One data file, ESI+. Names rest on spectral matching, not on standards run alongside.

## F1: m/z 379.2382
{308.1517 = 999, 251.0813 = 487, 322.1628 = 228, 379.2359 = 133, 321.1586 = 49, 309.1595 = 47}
Likely formula C24H30N2O2 ([M+H]+, ion C24H31N2O2+). Likely class: Anthracenes. RT = 22.0 min.
Peak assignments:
m/z 379.2359 C24H31N2O2+ (precursor)
m/z 321.1586 C20H21N2O2+ (C4H10 lost)
m/z 309.1595 C19H21N2O2+ (C5H10 lost)
m/z 308.1517 C19H20N2O2+•
m/z 251.0813 C15H11N2O2+
Ranked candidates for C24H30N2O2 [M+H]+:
1,4-bis(pentylamino)anthracene-9,10-dione, CCCCCNc1ccc(NCCCCC)c2c1C(=O)c1ccccc1C2=O 0.51
1,4-bis(3-methylbutylamino)anthracene-9,10-dione, CC(C)CCNc1ccc(NCCC(C)C)c2c1C(=O)c1ccccc1C2=O 0.10
not listed 0.39

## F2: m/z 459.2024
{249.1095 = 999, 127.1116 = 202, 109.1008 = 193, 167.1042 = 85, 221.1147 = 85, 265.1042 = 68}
Likely formula C20H36O8S ([M+Na]+, ion C20H36NaO8S+). RT = 22.3 min.
Peak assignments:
m/z 265.1042 C12H18NaO5+
m/z 249.1095 C12H18NaO4+
m/z 221.1147 C11H18NaO3+
m/z 167.1042 C8H16NaO2+
m/z 127.1116 C8H15O+
m/z 109.1008 C8H13+

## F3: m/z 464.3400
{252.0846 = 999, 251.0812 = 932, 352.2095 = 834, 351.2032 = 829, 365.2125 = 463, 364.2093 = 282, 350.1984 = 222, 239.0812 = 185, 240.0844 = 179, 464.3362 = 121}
Unknown. RT = 23.9 min

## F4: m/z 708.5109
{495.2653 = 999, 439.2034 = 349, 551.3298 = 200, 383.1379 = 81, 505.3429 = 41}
Unknown. RT = 22.9 min

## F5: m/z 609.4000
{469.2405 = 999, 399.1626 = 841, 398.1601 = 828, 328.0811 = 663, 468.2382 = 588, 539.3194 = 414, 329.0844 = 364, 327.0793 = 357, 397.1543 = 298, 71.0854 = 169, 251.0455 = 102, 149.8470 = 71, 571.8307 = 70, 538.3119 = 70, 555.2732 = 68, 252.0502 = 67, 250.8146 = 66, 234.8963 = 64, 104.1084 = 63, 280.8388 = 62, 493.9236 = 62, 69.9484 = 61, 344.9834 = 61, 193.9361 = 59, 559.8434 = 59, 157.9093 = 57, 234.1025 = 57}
Unknown. RT = 24.4 min

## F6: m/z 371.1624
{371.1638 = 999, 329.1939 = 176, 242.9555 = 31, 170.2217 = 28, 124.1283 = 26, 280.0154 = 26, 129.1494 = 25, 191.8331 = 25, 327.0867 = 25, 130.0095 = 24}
No confident match or formula. RT = 23.3 min

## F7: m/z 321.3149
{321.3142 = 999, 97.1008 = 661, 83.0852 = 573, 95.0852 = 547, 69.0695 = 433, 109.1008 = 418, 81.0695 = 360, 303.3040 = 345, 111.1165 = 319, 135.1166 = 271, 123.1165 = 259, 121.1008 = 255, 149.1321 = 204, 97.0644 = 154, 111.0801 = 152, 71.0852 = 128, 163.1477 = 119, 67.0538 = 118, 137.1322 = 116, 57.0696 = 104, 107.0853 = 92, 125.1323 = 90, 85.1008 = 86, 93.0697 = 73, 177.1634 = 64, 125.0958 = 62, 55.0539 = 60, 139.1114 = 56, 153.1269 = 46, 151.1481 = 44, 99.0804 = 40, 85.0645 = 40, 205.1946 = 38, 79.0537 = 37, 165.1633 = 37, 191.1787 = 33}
Composition C22H41O+; not identified further. Likely class: Fatty Acyls. RT = 22.1 min.
Peak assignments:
m/z 321.3142 C22H41O+ (precursor)
m/z 303.3040 C22H39+ (H2O lost)
m/z 205.1946 C15H25+
m/z 191.1787 C14H23+
m/z 177.1634 C13H21+
m/z 165.1633 C12H21+
m/z 163.1477 C12H19+
m/z 153.1269 C10H17O+
m/z 151.1481 C11H19+
m/z 149.1321 C11H17+
m/z 139.1114 C9H15O+
m/z 137.1322 C10H17+
m/z 135.1166 C10H15+
m/z 125.1323 C9H17+
m/z 125.0958 C8H13O+
m/z 123.1165 C9H15+
m/z 121.1008 C9H13+
m/z 111.1165 C8H15+
m/z 111.0801 C7H11O+
m/z 109.1008 C8H13+
m/z 107.0853 C8H11+
m/z 99.0804 C6H11O+
m/z 97.1008 C7H13+
m/z 97.0644 C6H9O+
m/z 95.0852 C7H11+
m/z 93.0697 C7H9+
m/z 85.1008 C6H13+
m/z 85.0645 C5H9O+
m/z 83.0852 C6H11+
m/z 81.0695 C6H9+
m/z 79.0537 C6H7+
m/z 71.0852 C5H11+
m/z 69.0695 C5H9+
m/z 67.0538 C5H7+
m/z 57.0696 C4H9+
m/z 55.0539 C4H7+

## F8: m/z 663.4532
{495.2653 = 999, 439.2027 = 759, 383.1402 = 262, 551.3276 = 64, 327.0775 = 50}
Not annotated. RT = 22.8 min

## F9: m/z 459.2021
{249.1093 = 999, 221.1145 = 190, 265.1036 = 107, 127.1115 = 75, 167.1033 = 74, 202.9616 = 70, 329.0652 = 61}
Likely formula C20H36O8S ([M+Na]+, ion C20H36NaO8S+). RT = 23.7 min.
Peak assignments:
m/z 329.0652 C12H18NaO7S+
m/z 265.1036 C12H18NaO5+
m/z 249.1093 C12H18NaO4+
m/z 221.1145 C11H18NaO3+
m/z 202.9616 C4H4NaO6S+
m/z 167.1033 C8H16NaO2+
m/z 127.1115 C8H15O+

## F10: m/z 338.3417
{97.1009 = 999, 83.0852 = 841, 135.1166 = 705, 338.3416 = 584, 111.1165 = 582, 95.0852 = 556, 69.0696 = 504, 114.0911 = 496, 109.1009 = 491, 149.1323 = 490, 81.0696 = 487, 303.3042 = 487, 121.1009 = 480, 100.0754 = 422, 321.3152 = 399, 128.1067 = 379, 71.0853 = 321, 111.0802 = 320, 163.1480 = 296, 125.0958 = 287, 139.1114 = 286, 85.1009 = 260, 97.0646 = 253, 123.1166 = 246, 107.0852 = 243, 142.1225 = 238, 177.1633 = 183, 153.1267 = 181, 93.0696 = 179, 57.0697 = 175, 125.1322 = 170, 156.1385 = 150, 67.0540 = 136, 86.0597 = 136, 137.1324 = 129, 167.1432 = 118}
FA 22:1 amide, C22H43NO, [M+H]+ (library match). Double-bond position and branching are not determined. Belongs to fatty acid amide. RT = 22.2 min.
Peak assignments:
m/z 338.3416 C22H44NO+ (precursor)
m/z 321.3152 C22H41O+ (NH3 lost)
m/z 303.3042 C22H39+ (H2O + NH3 lost)
m/z 177.1633 C13H21+
m/z 167.1432 C11H19O+
m/z 163.1480 C12H19+
m/z 156.1385 C9H18NO+
m/z 153.1267 C10H17O+
m/z 149.1323 C11H17+
m/z 142.1225 C8H16NO+
m/z 139.1114 C9H15O+
m/z 137.1324 C10H17+
m/z 135.1166 C10H15+
m/z 128.1067 C7H14NO+
m/z 125.1322 C9H17+
m/z 125.0958 C8H13O+
m/z 123.1166 C9H15+
m/z 121.1009 C9H13+
m/z 114.0911 C6H12NO+
m/z 111.1165 C8H15+
m/z 111.0802 C7H11O+
m/z 109.1009 C8H13+
m/z 107.0852 C8H11+
m/z 100.0754 C5H10NO+
m/z 97.1009 C7H13+
m/z 97.0646 C6H9O+
m/z 95.0852 C7H11+
m/z 93.0696 C7H9+
m/z 86.0597 C4H8NO+
m/z 85.1009 C6H13+
m/z 83.0852 C6H11+
m/z 81.0696 C6H9+
m/z 71.0853 C5H11+
m/z 69.0696 C5H9+
m/z 67.0540 C5H7+
m/z 57.0697 C4H9+

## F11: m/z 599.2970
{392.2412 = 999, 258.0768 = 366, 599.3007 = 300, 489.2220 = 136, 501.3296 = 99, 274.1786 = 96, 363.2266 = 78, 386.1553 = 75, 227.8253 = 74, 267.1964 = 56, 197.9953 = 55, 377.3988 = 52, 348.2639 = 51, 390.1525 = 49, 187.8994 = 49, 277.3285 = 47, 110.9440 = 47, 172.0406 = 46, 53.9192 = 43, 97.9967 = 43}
No annotation. RT = 23.6 min

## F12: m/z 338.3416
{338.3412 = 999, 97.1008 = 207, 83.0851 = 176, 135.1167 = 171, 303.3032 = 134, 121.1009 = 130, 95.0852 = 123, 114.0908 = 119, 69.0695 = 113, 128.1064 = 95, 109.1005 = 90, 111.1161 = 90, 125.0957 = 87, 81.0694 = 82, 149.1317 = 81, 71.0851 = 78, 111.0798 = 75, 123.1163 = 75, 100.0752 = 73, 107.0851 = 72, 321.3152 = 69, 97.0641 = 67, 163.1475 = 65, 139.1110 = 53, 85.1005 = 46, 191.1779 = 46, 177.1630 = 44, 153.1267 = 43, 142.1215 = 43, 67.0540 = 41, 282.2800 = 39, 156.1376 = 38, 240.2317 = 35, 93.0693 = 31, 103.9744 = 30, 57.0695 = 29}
FA 22:1 amide, C22H43NO, [M+H]+ (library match). Double-bond position and branching are not determined. Belongs to fatty acid amide. RT = 22.7 min.
Peak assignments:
m/z 338.3412 C22H44NO+ (precursor)
m/z 321.3152 C22H41O+ (NH3 lost)
m/z 303.3032 C22H39+ (H2O + NH3 lost)
m/z 177.1630 C13H21+
m/z 163.1475 C12H19+
m/z 156.1376 C9H18NO+
m/z 153.1267 C10H17O+
m/z 149.1317 C11H17+
m/z 142.1215 C8H16NO+
m/z 139.1110 C9H15O+
m/z 135.1167 C10H15+
m/z 128.1064 C7H14NO+
m/z 125.0957 C8H13O+
m/z 123.1163 C9H15+
m/z 121.1009 C9H13+
m/z 114.0908 C6H12NO+
m/z 111.1161 C8H15+
m/z 111.0798 C7H11O+
m/z 109.1005 C8H13+
m/z 107.0851 C8H11+
m/z 100.0752 C5H10NO+
m/z 97.1008 C7H13+
m/z 97.0641 C6H9O+
m/z 95.0852 C7H11+
m/z 93.0693 C7H9+
m/z 85.1005 C6H13+
m/z 83.0851 C6H11+
m/z 81.0694 C6H9+
m/z 71.0851 C5H11+
m/z 69.0695 C5H9+
m/z 67.0540 C5H7+
m/z 57.0695 C4H9+

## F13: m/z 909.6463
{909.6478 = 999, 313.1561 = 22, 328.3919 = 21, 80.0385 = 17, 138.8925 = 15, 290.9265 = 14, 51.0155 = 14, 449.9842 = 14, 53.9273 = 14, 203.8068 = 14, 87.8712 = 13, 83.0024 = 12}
No annotation. RT = 21.4 min

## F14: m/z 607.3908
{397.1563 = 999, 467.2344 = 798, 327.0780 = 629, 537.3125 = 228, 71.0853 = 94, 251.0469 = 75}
Likely formula C38H55O4P ([M+H]+, ion C38H56O4P+). RT = 24.3 min.
Peak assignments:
m/z 537.3125 C33H46O4P+ (C5H10 lost)
m/z 467.2344 C28H36O4P+
m/z 397.1563 C23H26O4P+
m/z 327.0780 C18H16O4P+
m/z 251.0469 C12H12O4P+
m/z 71.0853 C5H11+
Ranked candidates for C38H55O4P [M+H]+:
CCC(C)(C)c1ccc(OP(=O)(Oc2ccccc2)Oc2ccc(C(C)(C)CC)cc2C(C)(C)CC)c(C(C)(C)CC)c1 (in silico) 0.11
CCC(C)(C)c1ccc(OP(=O)(Oc2ccc(C(C)(C)CC)cc2)Oc2ccc(C(C)(C)CC)cc2C(C)(C)CC)cc1 (in silico) 0.05
not listed 0.84

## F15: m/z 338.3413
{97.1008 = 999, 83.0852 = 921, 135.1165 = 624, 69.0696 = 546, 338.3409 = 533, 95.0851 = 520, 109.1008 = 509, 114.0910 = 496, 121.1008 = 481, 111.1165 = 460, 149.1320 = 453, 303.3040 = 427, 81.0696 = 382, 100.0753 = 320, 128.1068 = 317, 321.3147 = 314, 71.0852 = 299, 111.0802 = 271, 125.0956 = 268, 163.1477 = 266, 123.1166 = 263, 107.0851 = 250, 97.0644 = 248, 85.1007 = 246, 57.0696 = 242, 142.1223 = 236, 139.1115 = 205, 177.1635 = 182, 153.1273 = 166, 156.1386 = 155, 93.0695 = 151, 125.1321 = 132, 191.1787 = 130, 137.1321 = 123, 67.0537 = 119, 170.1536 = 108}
C22H43NO, seen as [M+H]+: FA 22:1 amide. Double-bond position and branching are not determined. Compound class: fatty acid amide. RT = 21.3 min.
Peak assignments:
m/z 338.3409 C22H44NO+ (precursor)
m/z 321.3147 C22H41O+ (NH3 lost)
m/z 303.3040 C22H39+ (H2O + NH3 lost)
m/z 177.1635 C13H21+
m/z 170.1536 C10H20NO+
m/z 163.1477 C12H19+
m/z 156.1386 C9H18NO+
m/z 153.1273 C10H17O+
m/z 149.1320 C11H17+
m/z 142.1223 C8H16NO+
m/z 139.1115 C9H15O+
m/z 137.1321 C10H17+
m/z 135.1165 C10H15+
m/z 128.1068 C7H14NO+
m/z 125.1321 C9H17+
m/z 125.0956 C8H13O+
m/z 123.1166 C9H15+
m/z 121.1008 C9H13+
m/z 114.0910 C6H12NO+
m/z 111.1165 C8H15+
m/z 111.0802 C7H11O+
m/z 109.1008 C8H13+
m/z 107.0851 C8H11+
m/z 100.0753 C5H10NO+
m/z 97.1008 C7H13+
m/z 97.0644 C6H9O+
m/z 95.0851 C7H11+
m/z 93.0695 C7H9+
m/z 85.1007 C6H13+
m/z 83.0852 C6H11+
m/z 81.0696 C6H9+
m/z 71.0852 C5H11+
m/z 69.0696 C5H9+
m/z 67.0537 C5H7+
m/z 57.0696 C4H9+

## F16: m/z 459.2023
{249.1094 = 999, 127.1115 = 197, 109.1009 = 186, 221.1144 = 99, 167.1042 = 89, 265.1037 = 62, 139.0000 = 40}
Likely formula C20H36O8S ([M+Na]+, ion C20H36NaO8S+). RT = 22.3 min.
Peak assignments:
m/z 265.1037 C12H18NaO5+
m/z 249.1094 C12H18NaO4+
m/z 221.1144 C11H18NaO3+
m/z 167.1042 C8H16NaO2+
m/z 139.0000 C4H4NaO4+
m/z 127.1115 C8H15O+
m/z 109.1009 C8H13+

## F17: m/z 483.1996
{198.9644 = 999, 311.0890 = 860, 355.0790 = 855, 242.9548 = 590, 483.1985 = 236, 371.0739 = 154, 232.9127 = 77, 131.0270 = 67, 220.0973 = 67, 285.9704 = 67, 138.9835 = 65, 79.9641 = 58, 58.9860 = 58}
No confident match or formula. RT = 23.1 min

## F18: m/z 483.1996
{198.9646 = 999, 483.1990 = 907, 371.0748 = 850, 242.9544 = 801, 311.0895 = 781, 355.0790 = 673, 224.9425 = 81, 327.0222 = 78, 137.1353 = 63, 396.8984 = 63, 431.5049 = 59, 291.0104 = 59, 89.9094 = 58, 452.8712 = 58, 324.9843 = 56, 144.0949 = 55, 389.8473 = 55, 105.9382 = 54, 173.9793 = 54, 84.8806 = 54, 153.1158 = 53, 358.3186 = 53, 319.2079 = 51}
No annotation. RT = 23.6 min

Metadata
Source given for the study: environmental samples
Instrument: Q Exactive
Preparation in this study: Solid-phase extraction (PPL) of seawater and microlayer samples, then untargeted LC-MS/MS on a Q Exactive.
Material: filter
Extract: solid-phase extraction (PPL)
Setting: seaspray mesocosm
Project: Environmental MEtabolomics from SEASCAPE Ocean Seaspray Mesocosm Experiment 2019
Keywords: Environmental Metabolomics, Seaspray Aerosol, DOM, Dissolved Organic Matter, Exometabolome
